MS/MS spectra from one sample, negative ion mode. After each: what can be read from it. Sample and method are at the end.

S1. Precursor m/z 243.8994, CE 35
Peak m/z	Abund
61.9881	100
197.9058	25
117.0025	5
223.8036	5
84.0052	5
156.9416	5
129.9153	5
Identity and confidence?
No annotation. tR 1.9 min.

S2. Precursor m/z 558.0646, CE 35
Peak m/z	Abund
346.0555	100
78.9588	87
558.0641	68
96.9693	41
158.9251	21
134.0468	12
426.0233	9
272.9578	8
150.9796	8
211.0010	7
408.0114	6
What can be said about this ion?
[M-H]- of Adenosine 5'-diphosphoribose (C15H23N5O14P2); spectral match. OC1C(O)OC(COP(=O)(O)OP(=O)(O)OCC2OC(n3cnc4c(N)ncnc43)C(O)C2O)C1O The isomer Nc1ncnc2c1ncn2C1OC(COP(=O)(O)OP(=O)(O)OCC(O)C(O)C(O)C=O)C(O)C1O fits about as well. tR 1.0 min.
Peak formulas, by exact mass: 78.9588 O3P- | 96.9693 H2O4P- | 134.0468 C5H4N5- | 150.9796 C3H4O5P- | 211.0010 C5H8O7P- | 346.0555 C10H13N5O7P- | 408.0114 C10H12N5O9P2- | 558.0641 C15H22N5O14P2- (precursor)

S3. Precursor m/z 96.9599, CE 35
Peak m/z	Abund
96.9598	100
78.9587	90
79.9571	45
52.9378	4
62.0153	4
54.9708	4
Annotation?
No annotation. tR 2.0 min.

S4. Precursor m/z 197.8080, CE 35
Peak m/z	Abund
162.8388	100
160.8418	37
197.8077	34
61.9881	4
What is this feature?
Unknown. tR 1.0 min.

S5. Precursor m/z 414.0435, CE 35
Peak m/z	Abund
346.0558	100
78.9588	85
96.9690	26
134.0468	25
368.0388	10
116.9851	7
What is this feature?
The ion is C11H14N5NaO9P-. Another ion of the same compound would help confirm this. Estimated probability 0.91. tR 1.3 min.
Peak formulas, by exact mass: 78.9588 O3P- | 96.9690 H2O4P- | 346.0558 C10H13N5O7P-

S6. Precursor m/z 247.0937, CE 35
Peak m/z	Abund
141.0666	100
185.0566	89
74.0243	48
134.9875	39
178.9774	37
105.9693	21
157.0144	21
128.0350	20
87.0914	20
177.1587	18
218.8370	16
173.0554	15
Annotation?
The ion is C9H15N2O6-. Class: Carboxylic acids and derivatives. Estimated probability 1.00. tR 1.3 min.
Peak formulas, by exact mass: 74.0243 C2H4NO2- | 128.0350 C5H6NO3- | 141.0666 C6H9N2O2- | 157.0144 C6H5O5- | 185.0566 C7H9N2O4-

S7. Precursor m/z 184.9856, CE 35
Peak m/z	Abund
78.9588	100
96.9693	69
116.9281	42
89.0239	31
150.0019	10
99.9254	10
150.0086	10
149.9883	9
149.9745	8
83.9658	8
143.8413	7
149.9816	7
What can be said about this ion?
C3H6O7P-; most likely C3H7O7P as [M-H]-. No structure assigned. Estimated probability 0.96. tR 1.3 min.
Possible structures for C3H7O7P [M-H]- (probability): 2-phosphoglyceric acid, O=C(O)C(CO)OP(=O)(O)O 33% | 3-phosphoglyceric acid, O=C(O)C(O)COP(=O)(O)O 30% | phosphono 2,3-dihydroxypropanoate, O=C(OP(=O)(O)O)C(O)CO 4% | other 33%
Peak formulas, by exact mass: 78.9588 O3P- | 89.0239 C3H5O3- | 96.9693 H2O4P-

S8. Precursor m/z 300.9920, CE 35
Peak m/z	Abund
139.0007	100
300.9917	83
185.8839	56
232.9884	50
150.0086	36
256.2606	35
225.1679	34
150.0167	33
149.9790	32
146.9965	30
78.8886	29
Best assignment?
Unknown. tR 2.2 min.

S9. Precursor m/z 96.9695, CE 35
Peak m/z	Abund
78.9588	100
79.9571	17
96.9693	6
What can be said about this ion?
The ion is H2O4P-. May be an in-source fragment. Estimated probability 0.95. tR 0.9 min.
Peak formulas, by exact mass: 78.9588 O3P- | 96.9693 H2O4P- (precursor)

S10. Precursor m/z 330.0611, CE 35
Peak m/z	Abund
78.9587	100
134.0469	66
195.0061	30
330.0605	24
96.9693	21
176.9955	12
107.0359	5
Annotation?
[M-H]-, C10H14N5O6P, Nc1ncnc2c1ncn2C1CC(O)C(COP(=O)(O)O)O1, Deoxyadenosine monophosphate [level 2]. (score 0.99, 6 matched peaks). tR 2.0 min.
Peak formulas, by exact mass: 78.9587 O3P- metaphosphate | 96.9693 H2O4P- dihydrogen phosphate | 107.0359 C4H3N4- | 134.0469 C5H4N5- deprotonated adenine | 176.9955 C5H6O5P- | 195.0061 C5H8O6P- from *C1CC(O)C(COP(=O)(O)O)O1 | 330.0605 C10H13N5O6P- (precursor)

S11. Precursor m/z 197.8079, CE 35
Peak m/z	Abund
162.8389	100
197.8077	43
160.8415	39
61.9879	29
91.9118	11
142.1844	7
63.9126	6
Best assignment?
Unassigned. tR 2.1 min.

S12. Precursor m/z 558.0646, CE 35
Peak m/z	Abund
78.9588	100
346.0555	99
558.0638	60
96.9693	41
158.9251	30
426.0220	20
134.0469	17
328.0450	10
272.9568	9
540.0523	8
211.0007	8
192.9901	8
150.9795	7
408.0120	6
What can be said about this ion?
[M-H]-, C15H23N5O14P2, Nc1ncnc2c1ncn2C1OC(COP(=O)(O)OP(=O)(O)OCC2OC(O)C(O)C2O)C(O)C1O, Adenosine 5'-diphosphoribose [level 2] Alternative with the same formula: Nc1ncnc2c1ncn2C1OC(COP(=O)(O)OP(=O)(O)OCC(O)C(O)C(O)C=O)C(O)C1O. tR 1.1 min.
Peak formulas, by exact mass: 78.9588 O3P- | 96.9693 H2O4P- | 134.0469 C5H4N5- | 150.9795 C3H4O5P- | 192.9901 C5H6O6P- | 211.0007 C5H8O7P- | 272.9568 C5H7O9P2- | 328.0450 C10H11N5O6P- | 346.0555 C10H13N5O7P- | 426.0220 C10H14N5O10P2- | 558.0638 C15H22N5O14P2- (precursor)

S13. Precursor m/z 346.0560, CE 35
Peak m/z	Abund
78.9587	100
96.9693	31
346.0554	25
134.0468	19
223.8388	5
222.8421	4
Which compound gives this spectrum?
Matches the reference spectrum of adenosine 5'-monophosphate. Formula C10H14N5O7P, ion [M-H]-, structure Nc1ncnc2c1ncn2C1OC(COP(=O)(O)O)C(O)C1O. Ambiguous: 3'-AMP (Nc1ncnc2c1ncn2C1OC(CO)C(OP(=O)(O)O)C1O) fits too. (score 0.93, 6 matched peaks). tR 1.4 min.
Peak formulas, by exact mass: 78.9587 O3P- | 96.9693 H2O4P- | 134.0468 C5H4N5- | 346.0554 C10H13N5O7P- (precursor)

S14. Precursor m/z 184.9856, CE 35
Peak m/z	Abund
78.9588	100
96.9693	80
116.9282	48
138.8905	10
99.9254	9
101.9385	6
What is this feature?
C3H6O7P-; most likely C3H7O7P as [M-H]-. No structure assigned. Estimated probability 0.99. tR 1.1 min.
Possible structures for C3H7O7P [M-H]- (probability): 2-phosphoglyceric acid, O=C(O)C(CO)OP(=O)(O)O 34% | 3-phosphoglyceric acid, O=C(O)C(O)COP(=O)(O)O 30% | phosphono 2,3-dihydroxypropanoate, O=C(OP(=O)(O)O)C(O)CO 4% | other 32%
Peak formulas, by exact mass: 78.9588 O3P- | 96.9693 H2O4P-

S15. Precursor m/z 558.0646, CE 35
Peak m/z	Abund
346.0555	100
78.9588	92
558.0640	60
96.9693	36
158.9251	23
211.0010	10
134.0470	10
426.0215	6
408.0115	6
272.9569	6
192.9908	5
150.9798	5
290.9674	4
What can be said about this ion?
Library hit: Adenosine 5'-diphosphoribose; C15H23N5O14P2; [M-H]-; Nc1ncnc2c1ncn2C1OC(COP(=O)(O)OP(=O)(O)OCC2OC(O)C(O)C2O)C(O)C1O. The spectrum does not separate it from Nc1ncnc2c1ncn2C1OC(COP(=O)(O)OP(=O)(O)OCC(O)C(O)C(O)C=O)C(O)C1O. tR 0.9 min.
Peak formulas, by exact mass: 78.9588 O3P- | 96.9693 H2O4P- | 134.0470 C5H4N5- | 150.9798 C3H4O5P- | 192.9908 C5H6O6P- | 211.0010 C5H8O7P- | 272.9569 C5H7O9P2- | 290.9674 C5H9O10P2- | 346.0555 C10H13N5O7P- | 408.0115 C10H12N5O9P2- | 426.0215 C10H14N5O10P2- | 558.0640 C15H22N5O14P2- (precursor)

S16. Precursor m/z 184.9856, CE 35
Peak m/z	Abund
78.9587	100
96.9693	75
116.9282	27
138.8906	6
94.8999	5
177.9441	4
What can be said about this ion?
C3H6O7P-; most likely C3H7O7P as [M-H]-. No structure assigned. Estimated probability 0.98. tR 1.0 min.
Possible structures for C3H7O7P [M-H]- (probability): 2-phosphoglyceric acid, O=C(O)C(CO)OP(=O)(O)O 34% | 3-phosphoglyceric acid, O=C(O)C(O)COP(=O)(O)O 30% | phosphono 2,3-dihydroxypropanoate, O=C(OP(=O)(O)O)C(O)CO 4% | other 32%
Peak formulas, by exact mass: 78.9587 O3P- | 96.9693 H2O4P-

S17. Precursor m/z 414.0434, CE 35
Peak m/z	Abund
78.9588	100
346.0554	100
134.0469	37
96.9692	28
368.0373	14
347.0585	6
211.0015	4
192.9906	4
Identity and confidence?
The ion is C11H14N5NaO9P-. Another ion of the same compound would help confirm this. Estimated probability 0.98. tR 1.2 min.
Peak formulas, by exact mass: 78.9588 O3P- | 96.9692 H2O4P- | 346.0554 C10H13N5O7P- | 368.0373 C10H12N5NaO7P-

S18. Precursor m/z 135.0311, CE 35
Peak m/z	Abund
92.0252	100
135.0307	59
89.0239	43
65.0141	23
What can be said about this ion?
The ion is C5H3N4O-. Estimated probability 0.99. tR 1.9 min.
Peak formulas, by exact mass: 65.0141 C3HN2- | 92.0252 C4H2N3- | 135.0307 C5H3N4O- (precursor)

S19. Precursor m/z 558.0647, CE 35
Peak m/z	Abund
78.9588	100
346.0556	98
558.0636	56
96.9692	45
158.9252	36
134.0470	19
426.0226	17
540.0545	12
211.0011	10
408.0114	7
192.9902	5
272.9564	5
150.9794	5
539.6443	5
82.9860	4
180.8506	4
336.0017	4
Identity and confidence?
C15H23N5O14P2, seen as [M-H]-. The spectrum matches Adenosine 5'-diphosphoribose, O(CC1OC(O)C(O)C1O)P(=O)(O)OP(=O)(O)OCC1OC(n2cnc3c(N)ncnc32)C(O)C1O (MSI level 2). Could also be Nc1ncnc2c1ncn2C1OC(COP(=O)(O)OP(=O)(O)OCC(O)C(O)C(O)C=O)C(O)C1O. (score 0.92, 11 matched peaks). tR 1.2 min.
Peak formulas, by exact mass: 78.9588 O3P- | 96.9692 H2O4P- | 134.0470 C5H4N5- | 150.9794 C3H4O5P- | 192.9902 C5H6O6P- | 211.0011 C5H8O7P- | 272.9564 C5H7O9P2- | 346.0556 C10H13N5O7P- | 408.0114 C10H12N5O9P2- | 558.0636 C15H22N5O14P2- (precursor)

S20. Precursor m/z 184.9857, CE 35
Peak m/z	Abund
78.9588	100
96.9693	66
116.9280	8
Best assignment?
C3H6O7P-; most likely C3H7O7P as [M-H]-. No structure assigned. Estimated probability 0.98. tR 0.9 min.
Possible structures for C3H7O7P [M-H]- (probability): 2-phosphoglyceric acid, O=C(O)C(CO)OP(=O)(O)O 34% | 3-phosphoglyceric acid, O=C(O)C(O)COP(=O)(O)O 30% | phosphono 2,3-dihydroxypropanoate, O=C(OP(=O)(O)O)C(O)CO 4% | other 32%
Peak formulas, by exact mass: 78.9588 O3P- | 96.9693 H2O4P-

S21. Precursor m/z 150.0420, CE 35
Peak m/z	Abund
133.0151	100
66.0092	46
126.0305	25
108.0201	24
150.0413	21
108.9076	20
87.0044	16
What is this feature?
The ion is C5H4N5O-. Estimated probability 0.99. tR 1.3 min.
Peak formulas, by exact mass: 108.0201 C4H2N3O- | 150.0413 C5H4N5O- (precursor)

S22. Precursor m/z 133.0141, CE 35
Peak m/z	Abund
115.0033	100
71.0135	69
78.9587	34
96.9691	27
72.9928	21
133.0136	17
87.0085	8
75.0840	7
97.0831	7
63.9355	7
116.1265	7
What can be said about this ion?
The ion is C4H5O5-. Estimated probability 1.00. tR 1.0 min.
Peak formulas, by exact mass: 71.0135 C3H3O2- | 72.9928 C2HO3- | 87.0085 C3H3O3- | 115.0033 C4H3O4- | 133.0136 C4H5O5- (precursor)

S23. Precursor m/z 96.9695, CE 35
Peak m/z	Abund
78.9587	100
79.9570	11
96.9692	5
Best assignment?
The ion is H2O4P-. May be an in-source fragment. Estimated probability 0.93. tR 0.8 min.
Peak formulas, by exact mass: 78.9587 O3P- | 96.9692 H2O4P- (precursor)

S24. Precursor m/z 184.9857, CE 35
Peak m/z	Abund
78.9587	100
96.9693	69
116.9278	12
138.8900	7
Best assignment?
C3H6O7P-; most likely C3H7O7P as [M-H]-. No structure assigned. Estimated probability 0.98. tR 1.0 min.
Possible structures for C3H7O7P [M-H]- (probability): 2-phosphoglyceric acid, O=C(O)C(CO)OP(=O)(O)O 34% | 3-phosphoglyceric acid, O=C(O)C(O)COP(=O)(O)O 30% | phosphono 2,3-dihydroxypropanoate, O=C(OP(=O)(O)O)C(O)CO 4% | other 32%
Peak formulas, by exact mass: 78.9587 O3P- | 96.9693 H2O4P-

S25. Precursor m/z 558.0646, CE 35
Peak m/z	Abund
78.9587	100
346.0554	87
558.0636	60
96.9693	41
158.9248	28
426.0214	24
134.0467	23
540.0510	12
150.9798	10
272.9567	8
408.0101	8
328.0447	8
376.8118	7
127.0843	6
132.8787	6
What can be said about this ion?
[M-H]- of Adenosine 5'-diphosphoribose (C15H23N5O14P2); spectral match. Nc1ncnc2c1ncn2C1OC(COP(=O)(O)OP(=O)(O)OCC2OC(O)C(O)C2O)C(O)C1O Ambiguous: Nc1ncnc2c1ncn2C1OC(COP(=O)(O)OP(=O)(O)OCC(O)C(O)C(O)C=O)C(O)C1O fits too. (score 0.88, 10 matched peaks). tR 1.3 min.
Peak formulas, by exact mass: 78.9587 O3P- | 96.9693 H2O4P- | 134.0467 C5H4N5- | 150.9798 C3H4O5P- | 272.9567 C5H7O9P2- | 328.0447 C10H11N5O6P- | 346.0554 C10H13N5O7P- | 426.0214 C10H14N5O10P2- | 558.0636 C15H22N5O14P2- (precursor)

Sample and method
Sample origin: Vibrio cholerae
Acquired on: Thermo Fusion Orbitrap
Sample metadata: material: bacterial cells; method: rp neg; strain: N16961 background; factor: mutanat; sample source: Bacterial origin
Title: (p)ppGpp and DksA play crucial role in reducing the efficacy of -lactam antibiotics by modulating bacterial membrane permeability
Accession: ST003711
